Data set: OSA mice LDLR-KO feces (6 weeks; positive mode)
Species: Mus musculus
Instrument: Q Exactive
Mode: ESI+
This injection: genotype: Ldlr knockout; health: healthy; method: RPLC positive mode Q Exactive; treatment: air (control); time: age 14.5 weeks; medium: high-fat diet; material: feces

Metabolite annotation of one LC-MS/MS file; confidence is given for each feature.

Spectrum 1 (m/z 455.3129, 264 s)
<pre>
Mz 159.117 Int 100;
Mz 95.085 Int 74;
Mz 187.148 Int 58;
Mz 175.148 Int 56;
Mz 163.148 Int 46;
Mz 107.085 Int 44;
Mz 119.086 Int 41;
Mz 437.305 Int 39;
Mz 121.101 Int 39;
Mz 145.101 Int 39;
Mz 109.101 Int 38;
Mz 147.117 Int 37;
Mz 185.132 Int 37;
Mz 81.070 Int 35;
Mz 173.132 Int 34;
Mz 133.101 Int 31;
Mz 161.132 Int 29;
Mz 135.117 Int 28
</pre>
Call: Level 3: related to the [M+H-H2O]+ ion of Asiatic Acid, CC1CCC2(C(=O)O)CCC3(C)C(=CCC4C5(C)CC(O)C(O)C(C)(CO)C5CCC43C)C2C1C, with -CH4 (-16.0313 Da). Ion formula C29H43O4+. The link is tentative.
Annotated peaks: 81.070 C6H9+ | 95.085 C7H11+ | 107.085 C8H11+ | 109.101 C8H13+ | 119.086 C9H11+ | 121.101 C9H13+ | 133.101 C10H13+ | 135.117 C10H15+ | 145.101 C11H13+ | 147.117 C11H15+ | 159.117 C12H15+ | 161.132 C12H17+ | 163.148 C12H19+ | 173.132 C13H17+ | 175.148 C13H19+ | 185.132 C14H17+ | 187.148 C14H19+ | 437.305 C29H41O3+ (H2O lost)

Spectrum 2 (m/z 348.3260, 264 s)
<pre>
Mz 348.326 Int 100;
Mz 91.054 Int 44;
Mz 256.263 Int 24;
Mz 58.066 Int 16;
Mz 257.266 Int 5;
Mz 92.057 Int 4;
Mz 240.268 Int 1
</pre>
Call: Ion formula C23H42NO+; adduct and structure open. Likely class: Benzene and substituted derivatives. Estimated probability 1.00.
Annotated peaks: 58.066 C3H8N+ | 91.054 C7H7+ | 256.263 C16H34NO+ (C7H8 lost) | 348.326 C23H42NO+ precursor

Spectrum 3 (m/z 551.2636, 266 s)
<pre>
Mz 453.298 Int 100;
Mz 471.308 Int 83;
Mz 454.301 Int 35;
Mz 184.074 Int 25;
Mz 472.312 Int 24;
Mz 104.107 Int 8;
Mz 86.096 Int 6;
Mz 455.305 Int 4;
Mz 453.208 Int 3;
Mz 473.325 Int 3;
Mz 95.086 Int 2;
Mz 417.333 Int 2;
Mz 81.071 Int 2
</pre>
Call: Likely formula C27H44O8S ([M+Na]+, ion C27H44NaO8S+). Likely class: Steroids and steroid derivatives. Estimated probability 0.93.
Annotated peaks: 184.074 C9H12O4+• | 453.298 C27H42NaO4+ (H2O4S lost) | 471.308 C27H44NaO5+ (SO3 lost)

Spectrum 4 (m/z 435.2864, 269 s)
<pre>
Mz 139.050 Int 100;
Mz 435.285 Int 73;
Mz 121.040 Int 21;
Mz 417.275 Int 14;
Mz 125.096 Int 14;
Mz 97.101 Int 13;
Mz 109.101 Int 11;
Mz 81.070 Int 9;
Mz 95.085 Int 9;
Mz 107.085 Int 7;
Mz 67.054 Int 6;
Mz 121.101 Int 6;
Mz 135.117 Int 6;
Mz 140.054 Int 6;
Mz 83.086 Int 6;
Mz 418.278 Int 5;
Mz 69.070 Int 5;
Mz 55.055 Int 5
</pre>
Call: Likely formula C24H38N2O5 ([M+H]+, ion C24H39N2O5+). Estimated probability 0.90.
Annotated peaks: 55.055 C4H7+ | 67.054 C5H7+ | 69.070 C5H9+ | 81.070 C6H9+ | 83.086 C6H11+ | 95.085 C7H11+ | 97.101 C7H13+ | 107.085 C8H11+ | 109.101 C8H13+ | 121.040 C6H5N2O+ | 121.101 C9H13+ | 125.096 C8H13O+ | 135.117 C10H15+ | 139.050 C6H7N2O2+ | 417.275 C24H37N2O4+ (H2O lost) | 435.285 C24H39N2O5+ precursor

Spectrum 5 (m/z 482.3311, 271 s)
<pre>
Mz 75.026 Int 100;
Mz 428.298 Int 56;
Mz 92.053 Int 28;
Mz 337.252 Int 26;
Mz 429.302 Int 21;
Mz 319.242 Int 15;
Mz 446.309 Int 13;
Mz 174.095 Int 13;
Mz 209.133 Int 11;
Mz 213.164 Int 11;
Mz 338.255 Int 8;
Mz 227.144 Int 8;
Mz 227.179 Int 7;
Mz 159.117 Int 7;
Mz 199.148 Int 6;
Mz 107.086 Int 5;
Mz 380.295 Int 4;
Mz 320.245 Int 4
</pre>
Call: Likely formula C27H47NO4S ([M+H]+, ion C27H48NO4S+). Likely class: Steroids and steroid derivatives. Estimated probability 0.96.
Annotated peaks: 75.026 C3H7S+ | 92.053 C3H10NS+ | 107.086 C8H11+ | 159.117 C12H15+ | 174.095 C8H16NOS+ | 199.148 C15H19+ | 209.133 C16H17+ | 213.164 C16H21+ | 227.144 C16H19O+ | 227.179 C17H23+ | 319.242 C24H31+ (C3H17NO4S lost) | 337.252 C24H33O+ (C3H15NO3S lost) | 380.295 C26H38NO+ (CH10O3S lost) | 428.298 C27H42NOS+ (3 H2O lost) | 446.309 C27H44NO2S+ (2 H2O lost)
Chance of each structure for C27H47NO4S [M+H]+: 0.45 CSCCNC(=O)CCC(C)C1CCC2C3C(O)CC4CC(O)CCC4(C)C3CC(O)C12C | 0.14 CSCCNC(=O)CCC(C)C1CCC2C3C(O)C(O)C4CC(O)CCC4(C)C3CCC12C | 0.03 CSCCNC(=O)CCC(C)C1C(O)CC2C3C(O)CC4CC(O)CCC4(C)C3CCC21C (in silico) | 0.38 other

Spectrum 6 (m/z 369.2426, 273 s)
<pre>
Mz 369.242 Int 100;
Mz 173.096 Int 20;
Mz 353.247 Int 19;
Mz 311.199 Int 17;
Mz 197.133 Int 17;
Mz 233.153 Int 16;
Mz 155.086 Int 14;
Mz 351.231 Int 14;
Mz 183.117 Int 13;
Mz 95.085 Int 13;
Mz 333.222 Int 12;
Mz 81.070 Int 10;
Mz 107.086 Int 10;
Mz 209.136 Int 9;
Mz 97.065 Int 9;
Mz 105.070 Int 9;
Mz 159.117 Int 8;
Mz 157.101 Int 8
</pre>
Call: Ion formula C24H33O3+; adduct and structure open. Likely class: Steroids and steroid derivatives. Estimated probability 0.99.
Annotated peaks: 81.070 C6H9+ | 95.085 C7H11+ | 97.065 C6H9O+ | 105.070 C8H9+ | 107.086 C8H11+ | 155.086 C12H11+ | 157.101 C12H13+ | 159.117 C12H15+ | 173.096 C12H13O+ (C12H20O2 lost) | 183.117 C14H15+ (C10H18O3 lost) | 197.133 C15H17+ (C9H16O3 lost) | 233.153 C15H21O2+ (C9H12O lost) | 311.199 C21H27O2+ (C3H6O lost) | 333.222 C24H29O+ (2 H2O lost) | 351.231 C24H31O2+ (H2O lost) | 369.242 C24H33O3+ precursor

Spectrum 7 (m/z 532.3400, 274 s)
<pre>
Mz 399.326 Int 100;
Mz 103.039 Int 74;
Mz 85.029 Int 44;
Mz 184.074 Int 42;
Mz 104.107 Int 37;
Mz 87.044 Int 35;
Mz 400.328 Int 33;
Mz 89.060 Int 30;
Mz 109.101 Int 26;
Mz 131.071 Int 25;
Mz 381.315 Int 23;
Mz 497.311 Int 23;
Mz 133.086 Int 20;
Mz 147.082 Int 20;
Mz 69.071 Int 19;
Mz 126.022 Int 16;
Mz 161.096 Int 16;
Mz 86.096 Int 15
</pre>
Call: Level 3: LPC 19:3 | C27H50NO7P | [M+H]+.
Annotated peaks: 69.071 C5H9+ | 85.029 C4H5O2+ | 86.096 C5H12N+ | 87.044 C4H7O2+ | 103.039 C4H7O3+ | 104.107 C5H14NO+ | 109.101 C8H13+ | 131.071 C6H11O3+ | 161.096 C11H13O+ | 184.074 C5H15NO4P+

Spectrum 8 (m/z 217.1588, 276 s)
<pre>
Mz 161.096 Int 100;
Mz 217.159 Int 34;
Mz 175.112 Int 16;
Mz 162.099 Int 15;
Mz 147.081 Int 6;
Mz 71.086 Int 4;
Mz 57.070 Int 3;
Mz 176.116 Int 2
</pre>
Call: Ion formula C15H21O+; adduct and structure open. Estimated probability 1.00.
Annotated peaks: 147.081 C10H11O+ (C5H10 lost) | 161.096 C11H13O+ (C4H8 lost) | 175.112 C12H15O+ (C3H6 lost) | 217.159 C15H21O+ precursor

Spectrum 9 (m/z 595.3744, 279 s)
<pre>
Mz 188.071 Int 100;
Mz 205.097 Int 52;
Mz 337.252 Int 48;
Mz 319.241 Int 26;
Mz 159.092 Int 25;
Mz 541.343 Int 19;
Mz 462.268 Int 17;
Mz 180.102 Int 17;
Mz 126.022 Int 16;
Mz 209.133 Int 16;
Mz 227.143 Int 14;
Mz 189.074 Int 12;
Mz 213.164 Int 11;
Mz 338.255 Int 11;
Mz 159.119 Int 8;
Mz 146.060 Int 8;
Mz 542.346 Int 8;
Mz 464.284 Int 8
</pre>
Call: Tentative: Trp-CA (C35H50N2O6, [M+H]+), CC(CCC(=O)NC(Cc1c[nH]c2ccccc12)C(=O)O)C1CCC2C3C(O)CC4CC(O)CCC4(C)C3CC(O)C12C, or a close isomer.
Annotated peaks: 146.060 C9H8NO+ | 159.092 C10H11N2+ | 188.071 C11H10NO2+ | 205.097 C11H13N2O2+ | 209.133 C16H17+ | 213.164 C16H21+ | 227.143 C16H19O+ | 319.241 C24H31+ | 337.252 C24H33O+ | 541.343 C35H45N2O3+ (3 H2O lost)

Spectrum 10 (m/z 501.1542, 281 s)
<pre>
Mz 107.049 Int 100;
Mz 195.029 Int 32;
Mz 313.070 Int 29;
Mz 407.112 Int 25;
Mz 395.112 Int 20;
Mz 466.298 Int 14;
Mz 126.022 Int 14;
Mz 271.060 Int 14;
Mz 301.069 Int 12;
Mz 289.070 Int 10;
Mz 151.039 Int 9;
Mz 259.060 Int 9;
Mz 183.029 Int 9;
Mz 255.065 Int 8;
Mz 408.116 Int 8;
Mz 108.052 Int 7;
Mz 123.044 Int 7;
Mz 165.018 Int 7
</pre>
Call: Likely formula C29H24O8 ([M+H]+, ion C29H25O8+). Likely class: Diarylheptanoids. Estimated probability 0.95.
Annotated peaks: 107.049 C7H7O+ | 123.044 C7H7O2+ | 151.039 C8H7O3+ | 165.018 C8H5O4+ | 183.029 C8H7O5+ | 195.029 C9H7O5+ | 255.065 C15H11O4+ | 259.060 C14H11O5+ | 271.060 C15H11O5+ | 289.070 C15H13O6+ | 301.069 C16H13O6+ | 313.070 C17H13O6+ (C12H12O2 lost) | 395.112 C22H19O7+ (C7H6O lost) | 407.112 C23H19O7+ (C6H6O lost)
Chance of each structure for C29H24O8 [M+H]+: 0.13 gericudranin D, O=C1c2c(O)c(Cc3ccc(O)cc3)c(O)c(Cc3ccc(O)cc3)c2OC(c2ccc(O)cc2)C1O | 0.87 other

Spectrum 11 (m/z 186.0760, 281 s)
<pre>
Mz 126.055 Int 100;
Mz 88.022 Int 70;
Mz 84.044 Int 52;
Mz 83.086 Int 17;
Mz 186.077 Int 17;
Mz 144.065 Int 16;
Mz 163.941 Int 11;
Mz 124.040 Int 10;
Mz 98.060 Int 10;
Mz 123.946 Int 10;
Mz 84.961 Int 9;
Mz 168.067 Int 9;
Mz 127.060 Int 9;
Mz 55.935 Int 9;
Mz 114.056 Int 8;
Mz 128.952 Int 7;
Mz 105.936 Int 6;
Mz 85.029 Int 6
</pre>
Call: Ion formula C8H12NO4+; adduct and structure open. Estimated probability 0.95.
Annotated peaks: 83.086 C6H11+ (C2HNO4 lost) | 84.044 C4H6NO+ (C4H6O3 lost) | 85.029 C4H5O2+ (C4H7NO2 lost) | 98.060 C5H8NO+ (C3H4O3 lost) | 124.040 C6H6NO2+ (C2H6O2 lost) | 126.055 C6H8NO2+ (C2H4O2 lost) | 144.065 C6H10NO3+ (C2H2O lost) | 186.077 C8H12NO4+ precursor

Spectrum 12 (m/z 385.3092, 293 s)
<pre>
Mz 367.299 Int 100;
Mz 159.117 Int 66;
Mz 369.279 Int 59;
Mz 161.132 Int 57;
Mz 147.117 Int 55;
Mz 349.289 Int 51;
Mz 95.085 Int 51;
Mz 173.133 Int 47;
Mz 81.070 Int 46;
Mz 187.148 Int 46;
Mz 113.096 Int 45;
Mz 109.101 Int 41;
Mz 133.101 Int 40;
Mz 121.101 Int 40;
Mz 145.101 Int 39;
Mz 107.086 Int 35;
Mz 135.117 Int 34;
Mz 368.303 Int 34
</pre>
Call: Ion formula C26H41O2+; adduct and structure open. Likely class: Steroids and steroid derivatives. Estimated probability 1.00.
Annotated peaks: 81.070 C6H9+ | 95.085 C7H11+ | 107.086 C8H11+ | 109.101 C8H13+ | 113.096 C7H13O+ | 121.101 C9H13+ | 133.101 C10H13+ | 135.117 C10H15+ | 145.101 C11H13+ | 147.117 C11H15+ | 159.117 C12H15+ | 161.132 C12H17+ | 173.133 C13H17+ | 187.148 C14H19+ (C12H22O2 lost) | 349.289 C26H37+ (2 H2O lost) | 367.299 C26H39O+ (H2O lost) | 369.279 C25H37O2+ (CH4 lost)

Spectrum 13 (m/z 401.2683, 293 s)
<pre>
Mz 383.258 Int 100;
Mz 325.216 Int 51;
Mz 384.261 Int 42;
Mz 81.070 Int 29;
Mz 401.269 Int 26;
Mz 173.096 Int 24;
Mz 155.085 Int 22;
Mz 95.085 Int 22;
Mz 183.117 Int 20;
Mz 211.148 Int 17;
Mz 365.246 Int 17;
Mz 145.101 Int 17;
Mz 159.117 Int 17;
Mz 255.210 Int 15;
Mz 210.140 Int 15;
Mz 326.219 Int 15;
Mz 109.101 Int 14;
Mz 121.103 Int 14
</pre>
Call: Ion formula C25H37O4+; adduct and structure open. Estimated probability 0.99.
Annotated peaks: 81.070 C6H9+ | 95.085 C7H11+ | 109.101 C8H13+ | 145.101 C11H13+ | 155.085 C12H11+ | 159.117 C12H15+ | 173.096 C12H13O+ | 183.117 C14H15+ | 210.140 C16H18+• | 211.148 C16H19+ (C9H18O4 lost) | 255.210 C19H27+ (C6H10O4 lost) | 325.216 C22H29O2+ (C3H8O2 lost) | 365.246 C25H33O2+ (2 H2O lost) | 383.258 C25H35O3+ (H2O lost) | 401.269 C25H37O4+ precursor
Chance of each structure for C25H36O4 [M+H]+: 0.10 Neocyclocitrinol C, CC(=CC(O)C(C)O)C1CCC2C3=CC(=O)C4CC(=CCC(O)C4)C3CCC12C | 0.09 Cyclocitrinol, CC(O)C=CC(C)(O)C1CCC2C3=CC(=O)C4CC(=CCC(O)C4)C3CCC21C | 0.05 Isocyclocitrinol B, CC=CC(O)C(C)(O)C1CCC2C3=CC(=O)C4CC(=CCC(O)C4)C3CCC21C | 0.76 other

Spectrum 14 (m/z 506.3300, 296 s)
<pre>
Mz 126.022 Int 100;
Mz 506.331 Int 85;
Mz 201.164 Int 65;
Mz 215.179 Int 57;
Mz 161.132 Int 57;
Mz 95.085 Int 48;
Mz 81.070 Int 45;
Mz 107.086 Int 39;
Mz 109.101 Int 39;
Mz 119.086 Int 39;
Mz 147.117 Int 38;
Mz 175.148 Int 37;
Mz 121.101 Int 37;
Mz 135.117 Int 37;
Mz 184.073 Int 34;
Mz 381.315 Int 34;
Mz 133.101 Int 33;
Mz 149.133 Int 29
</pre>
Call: The ion is best explained as C29H48NO4S+.
Annotated peaks: 81.070 C6H9+ | 95.085 C7H11+ | 107.086 C8H11+ | 109.101 C8H13+ | 119.086 C9H11+ | 121.101 C9H13+ | 126.022 C2H8NO3S+ | 133.101 C10H13+ | 135.117 C10H15+ | 147.117 C11H15+ | 149.133 C11H17+ | 161.132 C12H17+ | 175.148 C13H19+ | 184.073 C9H12O4+• | 201.164 C15H21+ | 215.179 C16H23+ | 381.315 C27H41O+ (C2H7NO3S lost) | 506.331 C29H48NO4S+ precursor

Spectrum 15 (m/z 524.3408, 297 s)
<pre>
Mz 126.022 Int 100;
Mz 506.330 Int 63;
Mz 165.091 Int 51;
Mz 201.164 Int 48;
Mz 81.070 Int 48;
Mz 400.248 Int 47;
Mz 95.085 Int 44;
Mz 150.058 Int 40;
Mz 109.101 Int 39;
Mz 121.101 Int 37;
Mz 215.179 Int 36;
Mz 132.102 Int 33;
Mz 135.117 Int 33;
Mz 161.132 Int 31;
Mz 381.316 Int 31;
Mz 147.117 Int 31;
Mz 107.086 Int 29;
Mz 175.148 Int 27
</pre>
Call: Ion formula C29H50NO5S+; adduct and structure open. Likely class: Steroids and steroid derivatives. Estimated probability 1.00.
Annotated peaks: 81.070 C6H9+ | 95.085 C7H11+ | 107.086 C8H11+ | 109.101 C8H13+ | 121.101 C9H13+ | 126.022 C2H8NO3S+ | 132.102 C6H14NO2+ | 135.117 C10H15+ | 147.117 C11H15+ | 150.058 C5H12NO2S+ | 161.132 C12H17+ | 165.091 C10H13O2+ | 175.148 C13H19+ | 201.164 C15H21+ | 215.179 C16H23+ | 381.316 C27H41O+ (C2H9NO4S lost) | 506.330 C29H48NO4S+ (H2O lost)

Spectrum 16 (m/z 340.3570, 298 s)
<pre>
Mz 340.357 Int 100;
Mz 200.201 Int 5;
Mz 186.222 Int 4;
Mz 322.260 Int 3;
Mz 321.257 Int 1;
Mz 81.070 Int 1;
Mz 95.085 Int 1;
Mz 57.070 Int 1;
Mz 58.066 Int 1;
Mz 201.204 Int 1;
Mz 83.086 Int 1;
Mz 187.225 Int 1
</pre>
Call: Ion formula C22H46NO+; adduct and structure open. Estimated probability 1.00.
Annotated peaks: 57.070 C4H9+ | 58.066 C3H8N+ | 81.070 C6H9+ | 83.086 C6H11+ | 95.085 C7H11+ | 186.222 C12H28N+ (C10H18O lost) | 200.201 C12H26NO+ (C10H20 lost) | 340.357 C22H46NO+ precursor

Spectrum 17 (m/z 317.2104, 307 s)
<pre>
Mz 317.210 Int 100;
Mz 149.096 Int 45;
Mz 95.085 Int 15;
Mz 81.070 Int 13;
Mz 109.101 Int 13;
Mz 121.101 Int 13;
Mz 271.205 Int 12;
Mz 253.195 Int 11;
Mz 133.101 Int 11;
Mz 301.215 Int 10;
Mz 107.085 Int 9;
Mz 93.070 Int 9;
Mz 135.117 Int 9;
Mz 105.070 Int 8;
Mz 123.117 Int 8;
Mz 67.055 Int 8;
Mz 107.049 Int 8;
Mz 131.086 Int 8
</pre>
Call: Ion formula C20H29O3+; adduct and structure open. Estimated probability 1.00.
Annotated peaks: 67.055 C5H7+ | 81.070 C6H9+ | 93.070 C7H9+ | 95.085 C7H11+ | 105.070 C8H9+ | 107.049 C7H7O+ | 107.085 C8H11+ | 109.101 C8H13+ | 121.101 C9H13+ (C11H16O3 lost) | 123.117 C9H15+ (C11H14O3 lost) | 131.086 C10H11+ (C10H18O3 lost) | 133.101 C10H13+ (C10H16O3 lost) | 135.117 C10H15+ (C10H14O3 lost) | 149.096 C10H13O+ (C10H16O2 lost) | 253.195 C19H25+ (CH2O2 + H2O lost) | 271.205 C19H27O+ (CH2O2 lost) | 317.210 C20H29O3+ precursor

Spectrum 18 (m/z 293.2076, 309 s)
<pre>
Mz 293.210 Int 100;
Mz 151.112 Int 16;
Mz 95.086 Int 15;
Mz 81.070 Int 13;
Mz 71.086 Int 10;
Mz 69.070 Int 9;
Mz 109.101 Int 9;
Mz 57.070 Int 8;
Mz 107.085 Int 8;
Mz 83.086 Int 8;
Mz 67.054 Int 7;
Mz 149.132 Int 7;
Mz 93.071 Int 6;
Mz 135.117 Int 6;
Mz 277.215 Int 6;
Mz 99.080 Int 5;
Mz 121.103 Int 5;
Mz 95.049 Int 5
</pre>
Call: Ion C16H30NaO3+; neutral C16H30O3, RDBE 2; structure open.
Annotated peaks: 57.070 C4H9+ | 67.054 C5H7+ | 69.070 C5H9+ | 71.086 C5H11+ | 81.070 C6H9+ | 83.086 C6H11+ | 93.071 C7H9+ | 95.049 C6H7O+ (C10H23NaO2 lost) | 95.086 C7H11+ (C9H19NaO3 lost) | 99.080 C6H11O+ (C10H19NaO2 lost) | 107.085 C8H11+ (C8H19NaO3 lost) | 109.101 C8H13+ (C8H17NaO3 lost) | 135.117 C10H15+ (C6H15NaO3 lost) | 149.132 C11H17+ (C5H13NaO3 lost) | 151.112 C10H15O+ (C6H15NaO2 lost) | 293.210 C16H30NaO3+ precursor

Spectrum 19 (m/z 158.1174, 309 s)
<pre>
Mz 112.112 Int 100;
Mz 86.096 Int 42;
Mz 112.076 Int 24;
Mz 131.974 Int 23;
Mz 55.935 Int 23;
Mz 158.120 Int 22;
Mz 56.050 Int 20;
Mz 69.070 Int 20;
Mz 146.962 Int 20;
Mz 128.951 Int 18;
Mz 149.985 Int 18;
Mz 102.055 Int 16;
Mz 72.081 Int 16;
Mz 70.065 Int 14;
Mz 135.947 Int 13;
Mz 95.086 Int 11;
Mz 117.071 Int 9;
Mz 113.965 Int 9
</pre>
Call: Ion formula C8H16NO2+; adduct and structure open. Estimated probability 0.99.
Annotated peaks: 56.050 C3H6N+ (C5H10O2 lost) | 69.070 C5H9+ (C3H7NO2 lost) | 70.065 C4H8N+ (C4H8O2 lost) | 72.081 C4H10N+ (C4H6O2 lost) | 86.096 C5H12N+ (C3H4O2 lost) | 95.086 C7H11+ (CH5NO2 lost) | 102.055 C4H8NO2+ (C4H8 lost) | 112.076 C6H10NO+ (C2H6O lost) | 112.112 C7H14N+ (CH2O2 lost)

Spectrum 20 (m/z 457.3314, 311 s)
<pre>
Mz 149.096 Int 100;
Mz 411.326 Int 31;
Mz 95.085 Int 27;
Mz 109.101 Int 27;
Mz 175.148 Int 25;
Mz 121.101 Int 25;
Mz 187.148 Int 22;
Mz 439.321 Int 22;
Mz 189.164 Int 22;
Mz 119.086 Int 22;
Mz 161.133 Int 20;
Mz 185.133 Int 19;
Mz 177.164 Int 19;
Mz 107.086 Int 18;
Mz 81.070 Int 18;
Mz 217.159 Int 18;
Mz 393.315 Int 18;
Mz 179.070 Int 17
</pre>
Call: Likely formula C29H44O4 ([M+H]+, ion C29H45O4+). Estimated probability 0.86.
Annotated peaks: 81.070 C6H9+ | 95.085 C7H11+ | 107.086 C8H11+ | 109.101 C8H13+ | 119.086 C9H11+ | 121.101 C9H13+ | 149.096 C10H13O+ | 161.133 C12H17+ | 175.148 C13H19+ | 177.164 C13H21+ | 179.070 C10H11O3+ | 185.133 C14H17+ | 187.148 C14H19+ | 189.164 C14H21+ | 217.159 C15H21O+ | 393.315 C28H41O+ (CH2O2 + H2O lost) | 411.326 C28H43O2+ (CH2O2 lost) | 439.321 C29H43O3+ (H2O lost)
Chance of each structure for C29H44O4 [M+H]+: 0.11 30-Norhederagenin, C=C1CCC2(C(=O)O)CCC3(C)C(=CCC4C5(C)CCC(O)C(C)(CO)C5CCC43C)C2C1 | 0.04 CC(C)=CCCC1=C2C(CC3(C)C2CC(O)C2C4(C)CCC(O)C(C)C4CCC23C)OC1=O | 0.85 other

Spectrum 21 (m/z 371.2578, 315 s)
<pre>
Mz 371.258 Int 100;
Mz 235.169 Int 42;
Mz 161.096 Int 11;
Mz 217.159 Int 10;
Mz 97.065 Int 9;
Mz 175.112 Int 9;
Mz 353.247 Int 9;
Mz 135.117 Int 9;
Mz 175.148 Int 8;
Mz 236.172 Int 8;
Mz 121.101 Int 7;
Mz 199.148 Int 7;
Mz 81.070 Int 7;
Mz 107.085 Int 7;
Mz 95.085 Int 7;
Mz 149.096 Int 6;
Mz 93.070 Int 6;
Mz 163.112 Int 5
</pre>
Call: [M+H]+ of C24H34O3; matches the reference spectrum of CC(CCC(=O)O)C1CCC2C3=CC=C4CC(=O)CCC4(C)C3CCC21C.
Annotated peaks: 95.085 C7H11+ | 97.065 C6H9O+ | 107.085 C8H11+ | 121.101 C9H13+ | 135.117 C10H15+ | 149.096 C10H13O+ | 161.096 C11H13O+ | 163.112 C11H15O+ | 175.112 C12H15O+ (C12H20O2 lost) | 175.148 C13H19+ (C11H16O3 lost) | 199.148 C15H19+ (C9H16O3 lost) | 217.159 C15H21O+ (C9H14O2 lost) | 235.169 C15H23O2+ (C9H12O lost) | 353.247 C24H33O2+ (H2O lost) | 371.258 C24H35O3+ precursor

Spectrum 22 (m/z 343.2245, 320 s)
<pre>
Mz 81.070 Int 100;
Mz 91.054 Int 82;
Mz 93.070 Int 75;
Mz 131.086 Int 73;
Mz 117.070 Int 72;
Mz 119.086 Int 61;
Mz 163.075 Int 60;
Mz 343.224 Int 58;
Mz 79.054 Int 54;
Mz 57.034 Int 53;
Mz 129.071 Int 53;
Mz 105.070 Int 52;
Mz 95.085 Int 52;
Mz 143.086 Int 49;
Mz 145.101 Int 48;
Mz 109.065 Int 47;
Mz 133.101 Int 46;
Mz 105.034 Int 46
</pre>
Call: Ion formula C22H31O3+; adduct and structure open. Possibly formed in the source. Estimated probability 1.00.
Annotated peaks: 57.034 C3H5O+ | 79.054 C6H7+ | 81.070 C6H9+ | 91.054 C7H7+ | 93.070 C7H9+ | 95.085 C7H11+ | 105.034 C7H5O+ | 105.070 C8H9+ | 109.065 C7H9O+ | 117.070 C9H9+ | 119.086 C9H11+ | 131.086 C10H11+ | 133.101 C10H13+ | 143.086 C11H11+ | 145.101 C11H13+ (C11H18O3 lost) | 163.075 C10H11O2+ (C12H20O lost) | 343.224 C22H31O3+ precursor

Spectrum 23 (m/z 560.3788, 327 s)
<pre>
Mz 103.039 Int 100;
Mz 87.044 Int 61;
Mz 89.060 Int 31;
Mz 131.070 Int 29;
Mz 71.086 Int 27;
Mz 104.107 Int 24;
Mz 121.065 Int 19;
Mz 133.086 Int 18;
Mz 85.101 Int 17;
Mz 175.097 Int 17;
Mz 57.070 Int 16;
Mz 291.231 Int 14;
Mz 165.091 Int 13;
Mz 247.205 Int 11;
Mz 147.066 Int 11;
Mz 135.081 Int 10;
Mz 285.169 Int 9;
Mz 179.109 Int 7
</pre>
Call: Ion formula C29H54NO9+; adduct and structure open. Estimated probability 0.99.
Annotated peaks: 57.070 C4H9+ | 71.086 C5H11+ | 85.101 C6H13+ | 87.044 C4H7O2+ | 89.060 C4H9O2+ | 103.039 C4H7O3+ | 121.065 C8H9O+ | 131.070 C6H11O3+ | 133.086 C6H13O3+ | 135.081 C9H11O+ | 147.066 C6H11O4+ | 165.091 C10H13O2+ | 175.097 C8H15O4+ | 247.205 C17H27O+ | 285.169 C15H25O5+ | 291.231 C19H31O2+

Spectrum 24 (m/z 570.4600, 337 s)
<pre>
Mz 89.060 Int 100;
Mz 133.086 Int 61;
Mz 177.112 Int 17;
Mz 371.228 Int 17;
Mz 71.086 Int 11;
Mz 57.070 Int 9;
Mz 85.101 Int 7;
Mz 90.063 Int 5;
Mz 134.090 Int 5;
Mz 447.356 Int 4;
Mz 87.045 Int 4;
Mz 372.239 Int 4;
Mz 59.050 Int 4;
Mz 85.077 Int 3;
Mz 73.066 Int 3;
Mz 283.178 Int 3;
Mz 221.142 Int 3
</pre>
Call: Likely formula C29H60O9 ([M+NH4]+, ion C29H64NO9+). Likely class: Organooxygen compounds. Estimated probability 0.94.
Annotated peaks: 57.070 C4H9+ | 71.086 C5H11+ | 85.101 C6H13+ | 87.045 C4H7O2+ | 89.060 C4H9O2+ | 133.086 C6H13O3+ | 177.112 C8H17O4+ | 371.228 C16H35O9+ (C13H29N lost)
Chance of each structure for C29H60O9 [M+NH4]+: 0.26 CCCCCCCCCCCC(C)OCCOCCOCCOCCOCCOCCOCCOCCO | 0.14 CCCCCCCCCCCCCOCCOCCOCCOCCOCCOCCOCCOCCO | 0.04 CCCCCCCCCCC(CC)OCCOCCOCCOCCOCCOCCOCCOCCO (in silico) | 0.03 CCCCCCC(CCCCCC)OCCOCCOCCOCCOCCOCCOCCOCCO (in silico) | 0.53 other

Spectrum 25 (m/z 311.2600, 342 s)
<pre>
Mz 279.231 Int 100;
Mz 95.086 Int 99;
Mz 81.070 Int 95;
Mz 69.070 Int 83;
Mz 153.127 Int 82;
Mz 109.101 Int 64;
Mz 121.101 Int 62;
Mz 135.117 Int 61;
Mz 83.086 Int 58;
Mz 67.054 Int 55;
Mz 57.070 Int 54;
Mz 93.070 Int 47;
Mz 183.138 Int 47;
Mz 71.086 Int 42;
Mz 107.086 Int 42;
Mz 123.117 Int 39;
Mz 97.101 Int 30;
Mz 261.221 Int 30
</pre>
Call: Ion formula C19H35O3+; adduct and structure open. Likely class: Fatty Acyls. Estimated probability 1.00.
Annotated peaks: 57.070 C4H9+ | 67.054 C5H7+ | 69.070 C5H9+ | 71.086 C5H11+ | 81.070 C6H9+ | 83.086 C6H11+ | 93.070 C7H9+ | 95.086 C7H11+ | 97.101 C7H13+ | 107.086 C8H11+ | 109.101 C8H13+ | 121.101 C9H13+ (C10H22O3 lost) | 123.117 C9H15+ (C10H20O3 lost) | 135.117 C10H15+ (C9H20O3 lost) | 153.127 C10H17O+ (C9H18O2 lost) | 183.138 C11H19O2+ (C8H16O lost) | 261.221 C18H29O+ (CH6O2 lost) | 279.231 C18H31O2+ (CH4O lost)

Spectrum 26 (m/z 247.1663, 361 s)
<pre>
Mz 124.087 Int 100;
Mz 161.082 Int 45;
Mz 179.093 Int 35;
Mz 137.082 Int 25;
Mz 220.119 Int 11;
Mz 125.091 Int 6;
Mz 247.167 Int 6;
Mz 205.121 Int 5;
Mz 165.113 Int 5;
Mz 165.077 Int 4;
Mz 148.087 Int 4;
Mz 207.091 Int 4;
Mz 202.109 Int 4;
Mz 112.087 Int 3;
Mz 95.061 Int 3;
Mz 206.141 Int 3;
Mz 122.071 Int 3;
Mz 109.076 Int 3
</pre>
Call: Ion formula C12H19N6+; adduct and structure open. Estimated probability 0.97.
Annotated peaks: 124.087 C6H10N3+ (C6H9N3 lost) | 137.082 C6H9N4+ (C6H10N2 lost) | 148.087 C8H10N3+ (C4H9N3 lost) | 161.082 C8H9N4+ (C4H10N2 lost) | 165.113 C8H13N4+ (C4H6N2 lost) | 205.121 C9H13N6+ (C3H6 lost) | 247.167 C12H19N6+ precursor

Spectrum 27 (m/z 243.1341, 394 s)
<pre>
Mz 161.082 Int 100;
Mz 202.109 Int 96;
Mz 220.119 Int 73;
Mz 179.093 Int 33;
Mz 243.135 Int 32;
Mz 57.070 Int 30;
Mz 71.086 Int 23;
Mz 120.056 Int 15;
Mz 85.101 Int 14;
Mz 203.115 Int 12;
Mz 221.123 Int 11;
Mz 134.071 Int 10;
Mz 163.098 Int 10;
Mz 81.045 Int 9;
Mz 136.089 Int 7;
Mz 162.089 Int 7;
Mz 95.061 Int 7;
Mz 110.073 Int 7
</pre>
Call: Ion formula C12H15N6+; adduct and structure open. Another ion of the same compound would help confirm this. Estimated probability 0.92.
Annotated peaks: 57.070 C4H9+ (C8H6N6 lost) | 71.086 C5H11+ (C7H4N6 lost) | 81.045 C4H5N2+ (C8H10N4 lost) | 95.061 C5H7N2+ (C7H8N4 lost) | 120.056 C6H6N3+ (C6H9N3 lost) | 134.071 C7H8N3+ (C5H7N3 lost) | 161.082 C8H9N4+ (C4H6N2 lost) | 163.098 C8H11N4+ (C4H4N2 lost) | 202.109 C10H12N5+ (C2H3N lost) | 243.135 C12H15N6+ precursor

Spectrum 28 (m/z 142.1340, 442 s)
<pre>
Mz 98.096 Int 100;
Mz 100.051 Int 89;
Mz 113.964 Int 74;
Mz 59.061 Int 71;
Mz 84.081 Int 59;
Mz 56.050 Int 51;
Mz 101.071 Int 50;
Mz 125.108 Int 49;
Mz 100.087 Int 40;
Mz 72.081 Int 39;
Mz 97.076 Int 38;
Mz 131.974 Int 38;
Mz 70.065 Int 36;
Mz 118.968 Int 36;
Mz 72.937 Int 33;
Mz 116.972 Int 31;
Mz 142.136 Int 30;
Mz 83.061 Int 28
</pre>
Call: Ion formula C7H16N3+; adduct and structure open. Estimated probability 0.96.
Annotated peaks: 56.050 C3H6N+ (C4H10N2 lost) | 59.061 C2H7N2+ (C5H9N lost) | 70.065 C4H8N+ (C3H8N2 lost) | 72.081 C4H10N+ (C3H6N2 lost) | 83.061 C4H7N2+ (C3H9N lost) | 84.081 C5H10N+ (C2H6N2 lost) | 97.076 C5H9N2+ (C2H7N lost) | 98.096 C6H12N+ (CH4N2 lost) | 100.087 C4H10N3+ (C3H6 lost) | 125.108 C7H13N2+ (NH3 lost)

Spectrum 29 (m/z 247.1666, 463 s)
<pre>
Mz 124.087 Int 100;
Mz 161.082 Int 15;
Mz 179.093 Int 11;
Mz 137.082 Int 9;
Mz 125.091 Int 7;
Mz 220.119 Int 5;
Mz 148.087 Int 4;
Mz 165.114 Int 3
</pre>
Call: Ion formula C12H19N6+; adduct and structure open. Estimated probability 0.97.
Annotated peaks: 124.087 C6H10N3+ (C6H9N3 lost) | 137.082 C6H9N4+ (C6H10N2 lost) | 148.087 C8H10N3+ (C4H9N3 lost) | 161.082 C8H9N4+ (C4H10N2 lost)

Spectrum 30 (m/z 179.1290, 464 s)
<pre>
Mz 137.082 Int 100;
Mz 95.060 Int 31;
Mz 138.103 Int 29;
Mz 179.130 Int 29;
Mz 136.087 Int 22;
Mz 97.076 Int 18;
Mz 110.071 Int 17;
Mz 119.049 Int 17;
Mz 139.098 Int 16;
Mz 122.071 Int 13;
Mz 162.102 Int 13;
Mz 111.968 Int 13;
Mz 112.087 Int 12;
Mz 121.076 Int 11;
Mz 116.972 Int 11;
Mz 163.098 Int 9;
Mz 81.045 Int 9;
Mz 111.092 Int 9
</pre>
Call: Ion formula C9H15N4+; adduct and structure open. Estimated probability 1.00.
Annotated peaks: 81.045 C4H5N2+ (C5H10N2 lost) | 95.060 C5H7N2+ (C4H8N2 lost) | 97.076 C5H9N2+ (C4H6N2 lost) | 110.071 C5H8N3+ (C4H7N lost) | 111.092 C6H11N2+ (C3H4N2 lost) | 112.087 C5H10N3+ (C4H5N lost) | 121.076 C7H9N2+ (C2H6N2 lost) | 122.071 C6H8N3+ (C3H7N lost) | 136.087 C7H10N3+ (C2H5N lost) | 137.082 C6H9N4+ (C3H6 lost) | 138.103 C7H12N3+ (C2H3N lost) | 139.098 C6H11N4+ (C3H4 lost) | 162.102 C9H12N3+ (NH3 lost) | 163.098 C8H11N4+ (CH4 lost) | 179.130 C9H15N4+ precursor
